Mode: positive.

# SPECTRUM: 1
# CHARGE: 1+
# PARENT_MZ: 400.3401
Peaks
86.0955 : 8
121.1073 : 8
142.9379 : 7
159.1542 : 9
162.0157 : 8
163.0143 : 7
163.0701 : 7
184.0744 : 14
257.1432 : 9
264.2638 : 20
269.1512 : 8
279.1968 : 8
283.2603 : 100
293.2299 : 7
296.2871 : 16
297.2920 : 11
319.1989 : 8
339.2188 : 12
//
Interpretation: Ion formula C23H46NO4+; adduct and structure open. Elutes at 6.9 min.
Peak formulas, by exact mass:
- 283.2603 C18H35O2+
- 86.0955 C5H12N+

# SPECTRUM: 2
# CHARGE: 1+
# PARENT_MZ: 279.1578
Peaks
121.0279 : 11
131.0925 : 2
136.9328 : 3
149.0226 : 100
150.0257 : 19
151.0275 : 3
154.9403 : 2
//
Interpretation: Likely formula C16H22O4 ([M+H]+, ion C16H23O4+). Likely class: Benzene and substituted derivatives. Elutes at 7.0 min.
Possible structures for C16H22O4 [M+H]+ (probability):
- Butyl isobutyl phthalate, CCCCOC(=O)c1ccccc1C(=O)OCC(C)C (0.14)
- Octyl hydrogen phthalate, CCCCCCCCOC(=O)c1ccccc1C(=O)O (0.12)
- Dibutyl phthalate, CCCCOC(=O)c1ccccc1C(=O)OCCCC (0.07)
- not listed (0.67)
Peak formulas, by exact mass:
- 149.0226 C8H5O3+
- 121.0279 C7H5O2+

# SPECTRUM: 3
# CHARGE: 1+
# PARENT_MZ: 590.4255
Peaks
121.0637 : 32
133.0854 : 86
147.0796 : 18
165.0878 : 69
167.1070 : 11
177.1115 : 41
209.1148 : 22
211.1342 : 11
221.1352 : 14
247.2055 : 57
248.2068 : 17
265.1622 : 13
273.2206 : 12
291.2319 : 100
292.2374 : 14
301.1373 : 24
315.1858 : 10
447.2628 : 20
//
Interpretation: Ion formula C31H60NO9+; adduct and structure open. Likely class: Benzene and substituted derivatives. Elutes at 7.1 min.
Peak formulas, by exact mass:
- 291.2319 C19H31O2+
- 273.2206 C19H29O+
- 265.1622 C12H25O6+
- 247.2055 C17H27O+
- 211.1342 C15H17N+•
- 167.1070 C10H15O2+
- 147.0796 C10H11O+
- 121.0637 C8H9O+

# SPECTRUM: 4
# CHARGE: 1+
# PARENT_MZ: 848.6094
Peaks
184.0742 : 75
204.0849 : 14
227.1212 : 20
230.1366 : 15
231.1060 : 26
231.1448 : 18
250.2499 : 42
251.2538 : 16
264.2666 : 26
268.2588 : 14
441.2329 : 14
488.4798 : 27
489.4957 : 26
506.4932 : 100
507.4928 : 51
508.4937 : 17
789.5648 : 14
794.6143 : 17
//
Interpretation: Level 4: C49H87NO8P+. Elutes at 9.2 min.
Peak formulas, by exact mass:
- 794.6143 C47H87O7P+•
- 789.5648 C46H80NO7P+•
- 507.4928 C37H63+
- 506.4932 C33H64NO2+
- 488.4798 C33H62NO+
- 264.2666 C18H34N+
- 230.1366 C11H20NO4+
- 204.0849 C8H14NO5+

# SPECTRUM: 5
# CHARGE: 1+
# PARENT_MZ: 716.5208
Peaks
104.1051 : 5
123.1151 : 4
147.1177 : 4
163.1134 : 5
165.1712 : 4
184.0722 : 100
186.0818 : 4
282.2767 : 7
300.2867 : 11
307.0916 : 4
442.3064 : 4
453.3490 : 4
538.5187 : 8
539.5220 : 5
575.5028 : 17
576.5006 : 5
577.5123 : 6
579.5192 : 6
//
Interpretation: Ion formula C39H75NO8P+; adduct and structure open. Likely class: Glycerophospholipids. Elutes at 9.7 min.
Peak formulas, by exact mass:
- 575.5028 C37H67O4+
- 538.5187 C34H68NO3+
- 453.3490 C27H50O3P+
- 442.3064 C24H45NO4P+
- 307.0916 C12H20O7P+
- 300.2867 C18H38NO2+
- 282.2767 C18H36NO+

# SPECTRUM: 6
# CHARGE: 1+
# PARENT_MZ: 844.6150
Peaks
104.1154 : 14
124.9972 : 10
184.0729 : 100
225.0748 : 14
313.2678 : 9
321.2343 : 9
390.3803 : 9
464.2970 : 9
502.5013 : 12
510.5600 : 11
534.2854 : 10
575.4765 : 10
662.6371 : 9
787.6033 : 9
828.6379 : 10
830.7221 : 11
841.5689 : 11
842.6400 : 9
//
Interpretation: ether phosphatidylcholine; PC O-42:8; C50H86NO7P; [M+H]+. Elutes at 9.8 min.
Peak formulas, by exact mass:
- 510.5600 C34H72NO+

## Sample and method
Sample origin: Homo sapiens
Instrument: maXis
Run details: clinical group: cystic fibrosis; material: cystic fibrosis sputum; treatment: uncultured sputum
Data set: WinCF pH Experiment Dec 2015
Repository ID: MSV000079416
